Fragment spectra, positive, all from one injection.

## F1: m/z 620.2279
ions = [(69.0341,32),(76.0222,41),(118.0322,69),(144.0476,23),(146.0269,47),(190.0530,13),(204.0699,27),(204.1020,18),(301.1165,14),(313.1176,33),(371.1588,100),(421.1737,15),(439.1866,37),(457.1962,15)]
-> No confident match or formula. Retention time: 40.3 min.

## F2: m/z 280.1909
ions = [(185.1268,6),(192.9667,6),(201.0307,6),(206.1168,6,"C12H16NO2+ loss of C4H10O"),(238.1795,22,"C14H24NO2+ loss of C2H2O"),(262.1795,76,"C16H24NO2+ loss of H2O"),(280.1895,100,"precursor")]
-> Best ion formula, uncertain: C16H26NO3+. Estimated probability 0.80. Retention time: 40.4 min.
Structure candidates for C16H25NO3 [M+H]+, most likely first: CC1CC(O)C2(CCCN3CCCC32)C2CC(=O)OC12: 10%; CC1CC(O)C23CCCN4CCCC42C(=O)CC3C1O: 7%; something else: 83%

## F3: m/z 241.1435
ions = [(55.0188,10,"C3H3O+"),(55.0552,16,"C4H7+"),(71.0499,12,"C4H7O+"),(81.0704,14,"C6H9+"),(83.0860,16,"C6H11+"),(97.1013,37,"C7H13+"),(99.0442,12,"C5H7O2+"),(107.0857,30,"C8H11+"),(125.0960,47,"C8H13O+"),(143.0339,42,"C6H7O4+ loss of C7H14"),(153.0542,23,"C8H9O3+ loss of C5H12O"),(169.0755,13),(223.1331,13,"C13H19O3+ loss of H2O"),(241.1425,100,"precursor")]
-> Ion formula C13H21O4+; adduct and structure open. Estimated probability 0.99. Retention time: 40.6 min.

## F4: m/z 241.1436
ions = [(55.0553,21,"C4H7+"),(71.0499,10,"C4H7O+"),(81.0709,10,"C6H9+"),(83.0862,13,"C6H11+"),(97.1017,23,"C7H13+"),(107.0859,24,"C8H11+"),(117.0546,9,"C5H9O3+"),(125.0960,51,"C8H13O+"),(143.0334,44,"C6H7O4+ loss of C7H14"),(153.0547,17,"C8H9O3+ loss of C5H12O"),(169.0757,10),(171.0654,13,"C8H11O4+ loss of C5H10"),(223.1330,13,"C13H19O3+ loss of H2O"),(241.1425,100,"precursor")]
-> Ion formula C13H21O4+; adduct and structure open. Estimated probability 0.99. Retention time: 40.5 min.

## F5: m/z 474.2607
ions = [(92.0495,14,"C6H6N+"),(109.0762,100,"C6H9N2+"),(135.0551,86,"C7H7N2O+"),(163.0497,74,"C8H7N2O2+"),(177.0650,20,"C9H9N2O2+"),(195.0759,15,"C9H11N2O3+"),(234.1844,31,"C15H24NO+"),(260.1636,35,"C16H22NO2+"),(262.1801,15,"C16H24NO2+"),(320.1845,32,"C18H26NO4+"),(324.1787,13,"C17H26NO5+"),(424.2241,10,"C24H30N3O4+ loss of CH6O2"),(456.2499,11,"C25H34N3O5+ loss of H2O"),(474.2587,27,"precursor")]
-> C25H36N3O6+; most likely C25H35N3O6 as [M+H]+. No structure assigned. Estimated probability 0.95. Retention time: 40.4 min.

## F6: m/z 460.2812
ions = [(92.0500,13,"C6H6N+"),(109.0762,100,"C6H9N2+"),(135.0550,63,"C7H7N2O+"),(163.0500,75,"C8H7N2O2+"),(175.0860,14,"C10H11N2O+"),(177.0654,15,"C9H9N2O2+"),(195.0762,16,"C9H11N2O3+"),(248.2001,24,"C16H26NO+"),(266.2116,22,"C16H28NO2+"),(274.1787,22,"C17H24NO2+"),(292.1904,29,"C17H26NO3+"),(382.2472,7,"C23H32N3O2+ loss of C2H6O3"),(410.2422,10,"C24H32N3O3+ loss of CH6O2"),(460.2792,21,"precursor")]
-> Ion formula C25H38N3O5+; adduct and structure open. Estimated probability 0.96. Retention time: 40.4 min.

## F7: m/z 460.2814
ions = [(92.0499,14,"C6H6N+"),(109.0762,100,"C6H9N2+"),(135.0550,75,"C7H7N2O+"),(163.0498,70,"C8H7N2O2+"),(175.0863,15,"C10H11N2O+"),(177.0658,12,"C9H9N2O2+"),(195.0760,17,"C9H11N2O3+"),(248.2009,28,"C16H26NO+"),(266.2103,22,"C16H28NO2+"),(274.1794,24,"C17H24NO2+"),(292.1899,32,"C17H26NO3+"),(410.2425,10,"C24H32N3O3+ loss of CH6O2"),(442.2700,8,"C25H36N3O4+ loss of H2O"),(460.2778,22,"precursor")]
-> Ion formula C25H38N3O5+; adduct and structure open. Estimated probability 0.96. Retention time: 40.5 min.

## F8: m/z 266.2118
ions = [(81.0704,11,"C6H9+"),(95.0859,16,"C7H11+"),(107.0859,8,"C8H11+"),(109.1014,8,"C8H13+"),(110.0604,12,"C6H8NO+"),(121.1015,14,"C9H13+"),(123.1168,8,"C9H15+"),(135.1162,25,"C10H15+"),(149.1322,100,"C11H17+"),(150.0910,16,"C9H12NO+"),(177.1633,29,"C13H21+ loss of C3H7NO2"),(205.1946,43,"C15H25+ loss of CH3NO2"),(248.2001,90,"C16H26NO+ loss of H2O"),(266.2105,46,"precursor")]
-> C16H28NO2+; most likely C16H27NO2 as [M+H]+. No structure assigned. Estimated probability 0.78. Retention time: 40.2 min.

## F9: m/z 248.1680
ions = [(81.0704,4,"C6H9+"),(90.0375,4,"C3H8NS+"),(108.0479,19,"C3H10NOS+"),(123.1166,6,"C9H15+"),(128.8845,2),(184.1692,100,"C11H22NO+ loss of CH4OS"),(202.1214,4)]
-> C12H26NO2S+; most likely C12H25NO2S as [M+H]+. No structure assigned. Estimated probability 0.97. Retention time: 40.5 min.

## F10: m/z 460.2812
ions = [(92.0499,17,"C6H6N+"),(109.0763,100,"C6H9N2+"),(135.0551,65,"C7H7N2O+"),(163.0495,58,"C8H7N2O2+"),(175.0865,13,"C10H11N2O+"),(177.0660,15,"C9H9N2O2+"),(248.2006,26,"C16H26NO+"),(266.2106,27,"C16H28NO2+"),(274.1789,18,"C17H24NO2+"),(292.1899,31,"C17H26NO3+"),(382.2491,9,"C23H32N3O2+ loss of C2H6O3"),(410.2451,9,"C24H32N3O3+ loss of CH6O2"),(442.2674,9,"C25H36N3O4+ loss of H2O"),(460.2775,18,"precursor")]
-> Ion formula C25H38N3O5+; adduct and structure open. Estimated probability 0.96. Retention time: 40.3 min.

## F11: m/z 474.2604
ions = [(92.0500,13,"C6H6N+"),(109.0762,100,"C6H9N2+"),(135.0551,80,"C7H7N2O+"),(163.0498,78,"C8H7N2O2+"),(175.0863,12,"C10H11N2O+"),(177.0653,23,"C9H9N2O2+"),(195.0759,18,"C9H11N2O3+"),(234.1847,37,"C15H24NO+"),(260.1637,41,"C16H22NO2+"),(262.1796,18,"C16H24NO2+"),(320.1845,42,"C18H26NO4+"),(424.2221,14,"C24H30N3O4+ loss of CH6O2"),(456.2502,12,"C25H34N3O5+ loss of H2O"),(474.2589,30,"precursor")]
-> C25H36N3O6+; most likely C25H35N3O6 as [M+H]+. No structure assigned. Estimated probability 0.95. Retention time: 40.5 min.

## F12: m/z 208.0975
ions = [(84.9602,6),(120.0808,100,"C8H10N+ phenylalanine immonium"),(136.0752,7),(148.0751,3),(149.0606,4,"C9H9O2+ (*C(Cc1ccccc1)C(=O)O)"),(162.0911,14,"C10H12NO+ loss of CH2O2"),(166.0858,29,"C9H12NO2+ loss of C2H2O"),(166.9941,3),(170.0503,3),(190.1229,4),(208.0986,4,"precursor")]
-> [M+H]+, C11H13NO3, CC(=O)NC(Cc1ccccc1)C(=O)O, N-acetylphenylalanine [level 2]. Belongs to Carboxylic acids and derivatives. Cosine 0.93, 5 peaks. Retention time: 40.3 min.

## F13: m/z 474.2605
ions = [(92.0501,13,"C6H6N+"),(109.0762,100,"C6H9N2+"),(135.0551,79,"C7H7N2O+"),(163.0498,77,"C8H7N2O2+"),(175.0864,10,"C10H11N2O+"),(177.0653,23,"C9H9N2O2+"),(195.0761,17,"C9H11N2O3+"),(234.1845,38,"C15H24NO+"),(260.1637,41,"C16H22NO2+"),(262.1793,19,"C16H24NO2+"),(320.1846,40,"C18H26NO4+"),(324.1788,14,"C17H26NO5+"),(456.2509,10,"C25H34N3O5+ loss of H2O"),(474.2604,22,"precursor")]
-> C25H36N3O6+; most likely C25H35N3O6 as [M+H]+. No structure assigned. Estimated probability 0.95. Retention time: 40.5 min.

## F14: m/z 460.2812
ions = [(92.0499,11,"C6H6N+"),(109.0762,100,"C6H9N2+"),(135.0551,65,"C7H7N2O+"),(163.0499,70,"C8H7N2O2+"),(175.0860,12,"C10H11N2O+"),(177.0654,15,"C9H9N2O2+"),(195.0758,13,"C9H11N2O3+"),(248.2004,32,"C16H26NO+"),(266.2103,28,"C16H28NO2+"),(274.1809,22,"C17H24NO2+"),(292.1898,28,"C17H26NO3+"),(352.2102,11,"C19H30NO5+"),(442.2698,14,"C25H36N3O4+ loss of H2O"),(460.2814,20,"precursor")]
-> Ion formula C25H38N3O5+; adduct and structure open. Estimated probability 0.96. Retention time: 40.4 min.

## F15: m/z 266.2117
ions = [(81.0705,11,"C6H9+"),(93.0704,8,"C7H9+"),(95.0859,11,"C7H11+"),(107.0859,12,"C8H11+"),(110.0608,10,"C6H8NO+"),(121.1012,18,"C9H13+"),(135.1167,24,"C10H15+"),(149.1322,100,"C11H17+"),(150.0910,20,"C9H12NO+"),(177.1637,24,"C13H21+ loss of C3H7NO2"),(191.1793,9,"C14H23+ loss of C2H5NO2"),(205.1946,51,"C15H25+ loss of CH3NO2"),(248.2006,97,"C16H26NO+ loss of H2O"),(266.2105,48,"precursor")]
-> Ion formula C16H28NO2+; adduct and structure open. Estimated probability 1.00. Retention time: 40.3 min.

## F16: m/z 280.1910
ions = [(64.9944,5),(206.1166,7,"C12H16NO2+ loss of C4H10O"),(238.1797,24,"C14H24NO2+ loss of C2H2O"),(243.1994,6),(262.1794,82,"C16H24NO2+ loss of H2O"),(280.1902,100,"precursor")]
-> C16H26NO3+; most likely C16H25NO3 as [M+H]+. No structure assigned. Estimated probability 0.74. Retention time: 40.4 min.
Structure candidates for C16H25NO3 [M+H]+, most likely first: CC1CC(O)C2(CCCN3CCCC32)C2CC(=O)OC12: 11%; CC1CC(O)C23CCCN4CCCC42C(=O)CC3C1O: 7%; CC1CC2C(O)C(O)=C3CCCN4CCCC2(O)C34C1 (in silico): 4%; something else: 78%

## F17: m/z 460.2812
ions = [(92.0499,13,"C6H6N+"),(109.0762,100,"C6H9N2+"),(135.0550,71,"C7H7N2O+"),(163.0496,77,"C8H7N2O2+"),(175.0863,13,"C10H11N2O+"),(177.0657,15,"C9H9N2O2+"),(195.0757,19,"C9H11N2O3+"),(248.2004,32,"C16H26NO+"),(266.2109,24,"C16H28NO2+"),(274.1784,23,"C17H24NO2+"),(292.1897,32,"C17H26NO3+"),(352.2096,8,"C19H30NO5+"),(382.2468,9,"C23H32N3O2+ loss of C2H6O3"),(460.2781,17,"precursor")]
-> Ion formula C25H38N3O5+; adduct and structure open. Estimated probability 0.96. Retention time: 40.5 min.

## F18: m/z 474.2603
ions = [(92.0499,17,"C6H6N+"),(109.0762,100,"C6H9N2+"),(135.0550,79,"C7H7N2O+"),(163.0498,78,"C8H7N2O2+"),(175.0861,11,"C10H11N2O+"),(177.0655,21,"C9H9N2O2+"),(195.0761,20,"C9H11N2O3+"),(234.1847,37,"C15H24NO+"),(260.1637,41,"C16H22NO2+"),(262.1790,17,"C16H24NO2+"),(320.1845,46,"C18H26NO4+"),(324.1802,14,"C17H26NO5+"),(424.2204,15,"C24H30N3O4+ loss of CH6O2"),(474.2583,29,"precursor")]
-> C25H36N3O6+; most likely C25H35N3O6 as [M+H]+. No structure assigned. Estimated probability 0.95. Retention time: 40.5 min.

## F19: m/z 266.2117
ions = [(81.0704,14,"C6H9+"),(93.0703,10,"C7H9+"),(95.0859,13,"C7H11+"),(109.1015,10,"C8H13+"),(110.0600,10,"C6H8NO+"),(121.1011,18,"C9H13+"),(135.1164,24,"C10H15+"),(149.1320,90,"C11H17+"),(150.0911,18,"C9H12NO+"),(177.1628,29,"C13H21+ loss of C3H7NO2"),(191.1792,10,"C14H23+ loss of C2H5NO2"),(205.1946,57,"C15H25+ loss of CH3NO2"),(248.2000,100,"C16H26NO+ loss of H2O"),(266.2102,48,"precursor")]
-> C16H28NO2+; most likely C16H27NO2 as [M+H]+. No structure assigned. Estimated probability 0.78. Retention time: 40.3 min.

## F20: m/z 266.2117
ions = [(81.0704,14,"C6H9+"),(93.0702,13,"C7H9+"),(95.0860,14,"C7H11+"),(107.0856,13,"C8H11+"),(109.1014,11,"C8H13+"),(121.1011,18,"C9H13+"),(123.1170,9,"C9H15+"),(135.1163,18,"C10H15+"),(149.1321,100,"C11H17+"),(150.0912,14,"C9H12NO+"),(177.1639,26,"C13H21+ loss of C3H7NO2"),(205.1944,50,"C15H25+ loss of CH3NO2"),(248.2001,90,"C16H26NO+ loss of H2O"),(266.2104,48,"precursor")]
-> Ion formula C16H28NO2+; adduct and structure open. Estimated probability 1.00. Retention time: 40.3 min.

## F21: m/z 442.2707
ions = [(175.0869,9,"C10H11N2O+"),(177.0656,100,"C9H9N2O2+"),(187.0500,10,"C10H7N2O2+"),(201.0632,6),(219.0758,11,"C11H11N2O3+"),(224.2000,7,"C14H26NO+"),(337.7767,5),(410.2383,7)]
-> Ion formula C25H36N3O4+; adduct and structure open. Another ion of the same compound would help confirm this. Estimated probability 0.91. Retention time: 40.3 min.

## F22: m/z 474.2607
ions = [(109.0762,100,"C6H9N2+"),(135.0550,77,"C7H7N2O+"),(163.0496,67,"C8H7N2O2+"),(175.0862,14,"C10H11N2O+"),(177.0655,15,"C9H9N2O2+"),(181.0607,12,"C8H9N2O3+"),(195.0758,20,"C9H11N2O3+"),(234.1857,30,"C15H24NO+"),(260.1633,34,"C16H22NO2+"),(262.1793,17,"C16H24NO2+"),(320.1848,45,"C18H26NO4+"),(324.1800,16,"C17H26NO5+"),(456.2485,13,"C25H34N3O5+ loss of H2O"),(474.2578,33,"precursor")]
-> C25H36N3O6+; most likely C25H35N3O6 as [M+H]+. No structure assigned. Estimated probability 0.95. Retention time: 40.4 min.

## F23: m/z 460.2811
ions = [(92.0498,12,"C6H6N+"),(109.0762,100,"C6H9N2+"),(135.0551,74,"C7H7N2O+"),(163.0498,78,"C8H7N2O2+"),(175.0863,10,"C10H11N2O+"),(177.0651,13,"C9H9N2O2+"),(195.0755,21,"C9H11N2O3+"),(248.2000,34,"C16H26NO+"),(266.2105,31,"C16H28NO2+"),(274.1792,22,"C17H24NO2+"),(292.1894,28,"C17H26NO3+"),(410.2436,10,"C24H32N3O3+ loss of CH6O2"),(442.2693,10,"C25H36N3O4+ loss of H2O"),(460.2785,18,"precursor")]
-> Ion formula C25H38N3O5+; adduct and structure open. Estimated probability 0.96. Retention time: 40.5 min.

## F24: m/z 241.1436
ions = [(55.0551,21,"C4H7+"),(71.0499,11,"C4H7O+"),(79.0547,11,"C6H7+"),(81.0704,11,"C6H9+"),(83.0860,16,"C6H11+"),(97.1015,26,"C7H13+"),(99.0443,11,"C5H7O2+"),(107.0857,36,"C8H11+"),(125.0961,57,"C8H13O+"),(143.0333,40,"C6H7O4+ loss of C7H14"),(153.0543,16,"C8H9O3+ loss of C5H12O"),(169.0751,15),(171.0643,14,"C8H11O4+ loss of C5H10"),(241.1426,100,"precursor")]
-> Ion formula C13H21O4+; adduct and structure open. Estimated probability 0.99. Retention time: 40.5 min.

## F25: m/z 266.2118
ions = [(81.0703,11,"C6H9+"),(93.0703,7,"C7H9+"),(95.0857,16,"C7H11+"),(107.0857,8,"C8H11+"),(121.1012,13,"C9H13+"),(123.1169,7,"C9H15+"),(135.1166,19,"C10H15+"),(149.1322,89,"C11H17+"),(150.0908,13,"C9H12NO+"),(177.1631,20,"C13H21+ loss of C3H7NO2"),(191.1787,7,"C14H23+ loss of C2H5NO2"),(205.1946,44,"C15H25+ loss of CH3NO2"),(248.2001,100,"C16H26NO+ loss of H2O"),(266.2104,36,"precursor")]
-> Ion formula C16H28NO2+; adduct and structure open. Estimated probability 1.00. Retention time: 40.3 min.

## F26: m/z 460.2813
ions = [(68.0502,9,"C4H6N+"),(92.0499,12,"C6H6N+"),(109.0762,100,"C6H9N2+"),(135.0550,64,"C7H7N2O+"),(163.0498,69,"C8H7N2O2+"),(175.0863,8,"C10H11N2O+"),(177.0650,11,"C9H9N2O2+"),(195.0757,17,"C9H11N2O3+"),(248.2002,23,"C16H26NO+"),(266.2108,25,"C16H28NO2+"),(274.1790,21,"C17H24NO2+"),(292.1904,28,"C17H26NO3+"),(442.2707,6,"C25H36N3O4+ loss of H2O"),(460.2809,18,"precursor")]
-> Ion formula C25H38N3O5+; adduct and structure open. Estimated probability 0.96. Retention time: 40.4 min.

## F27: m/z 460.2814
ions = [(92.0499,14,"C6H6N+"),(109.0762,100,"C6H9N2+"),(135.0551,79,"C7H7N2O+"),(163.0497,79,"C8H7N2O2+"),(175.0864,16,"C10H11N2O+"),(177.0658,12,"C9H9N2O2+"),(195.0764,20,"C9H11N2O3+"),(248.2002,29,"C16H26NO+"),(266.2104,29,"C16H28NO2+"),(274.1790,26,"C17H24NO2+"),(292.1900,28,"C17H26NO3+"),(410.2435,10,"C24H32N3O3+ loss of CH6O2"),(442.2702,9,"C25H36N3O4+ loss of H2O"),(460.2791,27,"precursor")]
-> Ion formula C25H38N3O5+; adduct and structure open. Estimated probability 0.96. Retention time: 40.4 min.

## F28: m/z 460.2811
ions = [(92.0500,13,"C6H6N+"),(109.0762,100,"C6H9N2+"),(135.0550,64,"C7H7N2O+"),(163.0497,64,"C8H7N2O2+"),(175.0858,10,"C10H11N2O+"),(177.0655,10,"C9H9N2O2+"),(195.0756,16,"C9H11N2O3+"),(248.2001,28,"C16H26NO+"),(266.2112,23,"C16H28NO2+"),(274.1801,19,"C17H24NO2+"),(292.1896,25,"C17H26NO3+"),(410.2433,12,"C24H32N3O3+ loss of CH6O2"),(442.2688,10,"C25H36N3O4+ loss of H2O"),(460.2816,16,"precursor")]
-> Ion formula C25H38N3O5+; adduct and structure open. Estimated probability 0.96. Retention time: 40.5 min.

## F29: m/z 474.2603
ions = [(92.0499,16,"C6H6N+"),(109.0761,100,"C6H9N2+"),(135.0550,82,"C7H7N2O+"),(163.0497,82,"C8H7N2O2+"),(175.0862,10,"C10H11N2O+"),(177.0655,24,"C9H9N2O2+"),(195.0760,21,"C9H11N2O3+"),(234.1845,38,"C15H24NO+"),(260.1636,39,"C16H22NO2+"),(262.1799,16,"C16H24NO2+"),(320.1848,41,"C18H26NO4+"),(324.1797,17,"C17H26NO5+"),(456.2493,11,"C25H34N3O5+ loss of H2O"),(474.2593,26,"precursor")]
-> C25H36N3O6+; most likely C25H35N3O6 as [M+H]+. No structure assigned. Estimated probability 0.95. Retention time: 40.5 min.

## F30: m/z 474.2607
ions = [(92.0498,13,"C6H6N+"),(109.0762,100,"C6H9N2+"),(135.0550,73,"C7H7N2O+"),(163.0497,92,"C8H7N2O2+"),(175.0864,11,"C10H11N2O+"),(177.0656,22,"C9H9N2O2+"),(195.0762,14,"C9H11N2O3+"),(234.1841,34,"C15H24NO+"),(260.1635,40,"C16H22NO2+"),(262.1782,19,"C16H24NO2+"),(320.1843,41,"C18H26NO4+"),(324.1806,16,"C17H26NO5+"),(424.2231,13,"C24H30N3O4+ loss of CH6O2"),(474.2570,21,"precursor")]
-> C25H36N3O6+; most likely C25H35N3O6 as [M+H]+. No structure assigned. Estimated probability 0.95. Retention time: 40.4 min.

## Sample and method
Source: Streptomyces coelicolor
Mass spectrometer: Diones UltiMate 3000
Preparation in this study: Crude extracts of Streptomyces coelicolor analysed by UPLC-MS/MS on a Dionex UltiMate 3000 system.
Title: Streptomyces data August 2019
Accession: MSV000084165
